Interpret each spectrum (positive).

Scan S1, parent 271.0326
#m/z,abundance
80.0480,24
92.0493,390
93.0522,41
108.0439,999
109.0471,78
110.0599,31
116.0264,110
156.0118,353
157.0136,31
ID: Level 2: sulfamethizole | C9H10N4O2S2 | [M+H]+ | Cc1nnc(NS(=O)(=O)c2ccc(N)cc2)s1 Regioisomers cannot be ruled out by MS2. tR 2.7 min.
Assigned peaks: 156.0118 C6H6NO2S+; 116.0264 C3H6N3S+; 110.0599 C6H8NO+; 108.0439 C6H6NO+; 92.0493 C6H6N+

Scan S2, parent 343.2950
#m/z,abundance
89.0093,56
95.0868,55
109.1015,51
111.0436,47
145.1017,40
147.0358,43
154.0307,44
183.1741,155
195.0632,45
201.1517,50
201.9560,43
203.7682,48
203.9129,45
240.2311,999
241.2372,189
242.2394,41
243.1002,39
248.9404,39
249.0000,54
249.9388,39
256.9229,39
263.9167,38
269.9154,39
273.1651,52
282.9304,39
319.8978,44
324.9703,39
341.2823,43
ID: Ion formula C19H39N2O3+; adduct and structure open. Likely class: Carboxylic acids and derivatives. tR 5.2 min.
Assigned peaks: 240.2311 C15H30NO+; 183.1741 C12H23O+; 145.1017 C11H13+; 111.0436 C6H7O2+; 109.1015 C8H13+; 95.0868 C7H11+

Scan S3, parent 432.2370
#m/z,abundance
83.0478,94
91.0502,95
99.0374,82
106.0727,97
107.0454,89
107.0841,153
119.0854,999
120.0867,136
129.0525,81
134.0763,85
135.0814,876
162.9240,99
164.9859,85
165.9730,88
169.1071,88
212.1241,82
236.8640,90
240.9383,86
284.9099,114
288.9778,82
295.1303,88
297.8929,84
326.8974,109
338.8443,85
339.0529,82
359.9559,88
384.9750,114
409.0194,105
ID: Ion formula C22H35NNaO6+; adduct and structure open. This ion alone may not settle the call. tR 5.8 min.
Assigned peaks: 295.1303 C19H19O3+; 212.1241 C9H19NNaO3+; 135.0814 C9H11O+; 129.0525 C4H10NaO3+; 119.0854 C9H11+; 107.0454 C5H8NaO+

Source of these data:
Organism: Mus musculus
Acquired on: maXis
Study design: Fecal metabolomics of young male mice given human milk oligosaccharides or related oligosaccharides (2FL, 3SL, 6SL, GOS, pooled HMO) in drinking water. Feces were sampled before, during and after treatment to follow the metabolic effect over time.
Material: feces
Method: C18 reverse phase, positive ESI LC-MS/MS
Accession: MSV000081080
